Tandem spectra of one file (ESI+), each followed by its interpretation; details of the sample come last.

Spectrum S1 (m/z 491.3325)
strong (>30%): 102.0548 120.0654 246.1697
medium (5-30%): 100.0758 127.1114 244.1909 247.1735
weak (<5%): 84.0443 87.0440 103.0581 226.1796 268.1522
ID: The ion is C24H47N2O8+. Estimated probability 0.98. Elutes at 7.7 min.
Annotated peaks: 84.0443 C4H6NO+ | 100.0758 C5H10NO+ | 102.0548 C4H8NO2+ | 120.0654 C4H10NO3+ | 127.1114 C8H15O+ | 244.1909 C13H26NO3+ | 246.1697 C12H24NO4+

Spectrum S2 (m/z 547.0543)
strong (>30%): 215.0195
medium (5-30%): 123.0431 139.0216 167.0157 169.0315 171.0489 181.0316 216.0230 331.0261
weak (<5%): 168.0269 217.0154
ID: Not annotated. Elutes at 9.0 min.

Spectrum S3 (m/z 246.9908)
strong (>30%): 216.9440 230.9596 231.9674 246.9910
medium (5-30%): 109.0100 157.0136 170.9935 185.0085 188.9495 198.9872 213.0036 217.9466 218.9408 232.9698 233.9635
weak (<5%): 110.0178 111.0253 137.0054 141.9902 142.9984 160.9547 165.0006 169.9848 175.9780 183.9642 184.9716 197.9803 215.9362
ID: [M+H]+ of C9H10O2S3; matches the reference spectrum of CSC1=CC(=O)C(SC)=C(SC)C1=O. (Organic oxygen compounds > Organooxygen compounds). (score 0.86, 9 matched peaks). Elutes at 9.1 min.
Annotated peaks: 185.0085 C8H9OS2+ loss of CH2OS | 188.9495 C6H5OS3+ loss of C3H6O | 213.0036 C9H9O2S2+ loss of H2S | 216.9440 C7H5O2S3+ loss of C2H6 | 230.9596 C8H7O2S3+ loss of CH4 | 231.9674 C8H8O2S3+• | 246.9910 precursor

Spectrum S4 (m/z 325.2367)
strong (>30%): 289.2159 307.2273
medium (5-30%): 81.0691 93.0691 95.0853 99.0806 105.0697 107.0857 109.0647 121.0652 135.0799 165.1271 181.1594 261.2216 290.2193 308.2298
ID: Ion C19H33O4+, likely [M+H]+ of C19H32O4; structure open. Estimated probability 0.92. Elutes at 9.1 min.
Annotated peaks: 81.0691 C6H9+ | 93.0691 C7H9+ | 95.0853 C7H11+ | 99.0806 C6H11O+ | 105.0697 C8H9+ | 107.0857 C8H11+ | 109.0647 C7H9O+ | 121.0652 C8H9O+ | 135.0799 C9H11O+ loss of C10H22O3 | 165.1271 C11H17O+ loss of C8H16O3 | 181.1594 C12H21O+ loss of C7H12O3 | 261.2216 C18H29O+ loss of CH2O2 + H2O | 289.2159 C19H29O2+ loss of 2 H2O | 307.2273 C19H31O3+ loss of H2O

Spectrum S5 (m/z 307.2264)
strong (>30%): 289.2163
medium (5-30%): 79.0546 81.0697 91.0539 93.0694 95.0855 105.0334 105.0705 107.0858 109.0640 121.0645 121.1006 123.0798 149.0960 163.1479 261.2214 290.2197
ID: The ion is C19H31O3+. Estimated probability 1.00. Elutes at 9.6 min.
Annotated peaks: 79.0546 C6H7+ | 81.0697 C6H9+ | 91.0539 C7H7+ | 93.0694 C7H9+ | 95.0855 C7H11+ | 105.0334 C7H5O+ | 105.0705 C8H9+ | 107.0858 C8H11+ | 109.0640 C7H9O+ loss of C12H22O2 | 121.0645 C8H9O+ loss of C11H22O2 | 121.1006 C9H13+ loss of C10H18O3 | 123.0798 C8H11O+ loss of C11H20O2 | 149.0960 C10H13O+ loss of C9H18O2 | 163.1479 C12H19+ loss of C7H12O3 | 261.2214 C18H29O+ loss of CH2O2 | 289.2163 C19H29O2+ loss of H2O

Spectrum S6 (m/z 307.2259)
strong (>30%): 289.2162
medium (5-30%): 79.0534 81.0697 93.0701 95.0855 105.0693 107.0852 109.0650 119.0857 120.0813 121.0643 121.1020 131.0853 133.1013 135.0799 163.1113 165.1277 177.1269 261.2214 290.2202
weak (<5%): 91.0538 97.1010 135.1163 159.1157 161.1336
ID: The ion is C19H31O3+. Estimated probability 1.00. Elutes at 10.1 min.
Annotated peaks: 79.0534 C6H7+ | 81.0697 C6H9+ | 93.0701 C7H9+ | 95.0855 C7H11+ | 97.1010 C7H13+ | 105.0693 C8H9+ | 107.0852 C8H11+ | 109.0650 C7H9O+ loss of C12H22O2 | 119.0857 C9H11+ loss of C10H20O3 | 121.0643 C8H9O+ loss of C11H22O2 | 121.1020 C9H13+ loss of C10H18O3 | 131.0853 C10H11+ loss of C9H20O3 | 133.1013 C10H13+ loss of C9H18O3 | 135.0799 C9H11O+ loss of C10H20O2 | 159.1157 C12H15+ loss of C7H16O3 | 163.1113 C11H15O+ loss of C8H16O2 | 165.1277 C11H17O+ loss of C8H14O2 | 177.1269 C12H17O+ loss of C7H14O2 | 261.2214 C18H29O+ loss of CH2O2 | 289.2162 C19H29O2+ loss of H2O

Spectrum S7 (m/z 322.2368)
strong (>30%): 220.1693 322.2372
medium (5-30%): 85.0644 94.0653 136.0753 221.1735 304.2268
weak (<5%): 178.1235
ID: The ion is C19H32NO3+. Estimated probability 0.98. Elutes at 11.7 min.
Annotated peaks: 85.0644 C5H9O+ | 94.0653 C6H8N+ | 136.0753 C8H10NO+ loss of C11H22O2 | 220.1693 C14H22NO+ loss of C5H10O2 | 304.2268 C19H30NO2+ loss of H2O | 322.2372 precursor

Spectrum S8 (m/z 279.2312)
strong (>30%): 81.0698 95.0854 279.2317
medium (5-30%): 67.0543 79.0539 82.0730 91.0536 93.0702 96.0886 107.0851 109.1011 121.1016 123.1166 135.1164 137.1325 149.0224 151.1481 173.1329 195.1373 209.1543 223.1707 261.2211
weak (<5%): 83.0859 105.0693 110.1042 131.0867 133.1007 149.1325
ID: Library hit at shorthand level: FA 18:3 | C18H30O2 | [M+H]+. Belongs to fatty acid. Elutes at 11.7 min.
Annotated peaks: 67.0543 C5H7+ | 79.0539 C6H7+ | 81.0698 C6H9+ loss of C12H22O2 | 83.0859 C6H11+ loss of C12H20O2 | 93.0702 C7H9+ loss of C11H22O2 | 95.0854 C7H11+ loss of C11H20O2 | 105.0693 C8H9+ loss of C10H22O2 | 107.0851 C8H11+ loss of C10H20O2 | 109.1011 C8H13+ loss of C10H18O2 | 121.1016 C9H13+ loss of C9H18O2 | 123.1166 C9H15+ loss of C9H16O2 | 133.1007 C10H13+ loss of C8H18O2 | 135.1164 C10H15+ loss of C8H16O2 | 137.1325 C10H17+ loss of C8H14O2 | 149.1325 C11H17+ loss of C7H14O2 | 151.1481 C11H19+ loss of C7H12O2 | 195.1373 C12H19O2+ loss of C6H12 | 209.1543 C13H21O2+ loss of C5H10 | 261.2211 C18H29O+ loss of H2O | 279.2317 precursor

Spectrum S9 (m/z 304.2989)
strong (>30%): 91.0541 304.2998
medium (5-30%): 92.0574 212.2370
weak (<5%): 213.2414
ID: Benzododecinium, CCCCCCCCCCCC[N+](C)(C)Cc1ccccc1 or a close isomer (C21H38N, [M]+). Class: Benzene and substituted derivatives. Estimated probability 0.97. Elutes at 11.8 min.
Annotated peaks: 91.0541 C7H7+ | 212.2370 C14H30N+ loss of C7H8 | 304.2998 precursor
Chance of each structure for C21H38N [M]+: Benzododecinium, CCCCCCCCCCCC[N+](C)(C)Cc1ccccc1 (0.97) | other (0.03)

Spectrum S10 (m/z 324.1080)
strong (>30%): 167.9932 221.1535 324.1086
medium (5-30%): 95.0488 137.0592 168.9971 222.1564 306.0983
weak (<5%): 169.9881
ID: Ion C16H22NO2S2+, likely [M+H]+ of C16H21NO2S2; structure open. Class: Benzothiazoles. Estimated probability 0.91. Elutes at 11.8 min.
Annotated peaks: 95.0488 C6H7O+ | 137.0592 C8H9O2+ loss of C8H13NS2 | 167.9932 C7H6NS2+ loss of C9H16O2 | 221.1535 C14H21O2+ loss of C2HNS2 | 306.0983 C16H20NOS2+ loss of H2O | 324.1086 precursor
Chance of each structure for C16H21NO2S2 [M+H]+: O=C(O)CCCCCCCCSc1nc2ccccc2s1 (in silico) (0.20) | other (0.80)

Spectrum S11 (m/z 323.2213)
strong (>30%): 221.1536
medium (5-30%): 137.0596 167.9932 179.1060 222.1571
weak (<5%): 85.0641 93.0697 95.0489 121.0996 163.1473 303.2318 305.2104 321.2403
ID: Ion formula probably C19H31O4+. Estimated probability 0.60. Elutes at 11.9 min.
Annotated peaks: 95.0489 C6H7O+ | 137.0596 C8H9O2+ loss of C11H22O2 | 179.1060 C11H15O2+ loss of C8H16O2 | 221.1536 C14H21O2+ loss of C5H10O2

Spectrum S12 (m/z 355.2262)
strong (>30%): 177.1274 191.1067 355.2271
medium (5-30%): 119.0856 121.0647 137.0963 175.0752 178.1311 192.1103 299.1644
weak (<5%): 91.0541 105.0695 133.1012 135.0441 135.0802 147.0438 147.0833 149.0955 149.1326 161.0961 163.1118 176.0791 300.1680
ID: Ion C23H31O3+, likely [M+H]+ of C23H30O3; structure open. Class: Benzene and substituted derivatives. Estimated probability 0.97. Elutes at 13.4 min.
Annotated peaks: 119.0856 C9H11+ | 121.0647 C8H9O+ | 135.0441 C8H7O2+ | 135.0802 C9H11O+ | 137.0963 C9H13O+ | 149.1326 C11H17+ | 161.0961 C11H13O+ loss of C12H18O2 | 175.0752 C11H11O2+ loss of C12H20O | 177.1274 C12H17O+ loss of C11H14O2 | 191.1067 C12H15O2+ loss of C11H16O | 299.1644 C19H23O3+ loss of C4H8 | 355.2271 precursor
Chance of each structure for C23H30O3 [M+H]+: Cc1cc(C(C)(C)C)cc(Cc2cc(C(C)(C)C)cc(C=O)c2O)c1O (0.14) | other (0.86)

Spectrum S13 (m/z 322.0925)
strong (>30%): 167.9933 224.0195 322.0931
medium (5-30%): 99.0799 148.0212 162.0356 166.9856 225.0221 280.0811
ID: Ion C16H20NO2S2+, likely [M+H]+ of C16H19NO2S2; structure open. Class: Benzothiazoles. Estimated probability 0.70. Elutes at 14.1 min.
Annotated peaks: 99.0799 C6H11O+ | 148.0212 C8H6NS+ loss of C8H14O2S | 166.9856 C7H5NS2+• | 167.9933 C7H6NS2+ loss of C9H14O2 | 224.0195 C10H10NOS2+ loss of C6H10O | 280.0811 C14H18NOS2+ loss of C2H2O | 322.0931 precursor
Chance of each structure for C16H19NO2S2 [M+H]+: CCCCCC(=O)C(Sc1nc2ccccc2s1)C(C)=O (in silico) (0.15) | other (0.85)

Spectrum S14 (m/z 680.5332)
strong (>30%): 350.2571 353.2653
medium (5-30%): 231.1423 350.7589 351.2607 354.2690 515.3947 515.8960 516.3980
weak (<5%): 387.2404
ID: Unassigned. Elutes at 14.6 min.

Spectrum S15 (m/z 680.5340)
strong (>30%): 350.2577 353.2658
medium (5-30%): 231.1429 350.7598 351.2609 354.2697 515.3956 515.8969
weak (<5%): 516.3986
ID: No confident match or formula. Elutes at 14.7 min.

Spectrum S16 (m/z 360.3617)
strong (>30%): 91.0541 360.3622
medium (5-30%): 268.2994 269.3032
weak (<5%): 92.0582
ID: Cetalkonium, CCCCCCCCCCCCCCCC[N+](C)(C)Cc1ccccc1 or a close isomer (C25H46N, [M]+). Class: Benzene and substituted derivatives. Estimated probability 0.95. Elutes at 14.7 min.
Annotated peaks: 91.0541 C7H7+ | 268.2994 C18H38N+ loss of C7H8 | 360.3622 precursor
Chance of each structure for C25H46N [M]+: Cetalkonium, CCCCCCCCCCCCCCCC[N+](C)(C)Cc1ccccc1 (0.95) | other (0.05)

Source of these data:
Organism: Burkholderia cenocepacia
MS platform: impact II
Method: positive mode, impact II
Strain: K56-2
Extract: C18 SPE
Medium: M9 minimal medium
Genotype: hmgA mutant (pyomelanin-producing)
Study: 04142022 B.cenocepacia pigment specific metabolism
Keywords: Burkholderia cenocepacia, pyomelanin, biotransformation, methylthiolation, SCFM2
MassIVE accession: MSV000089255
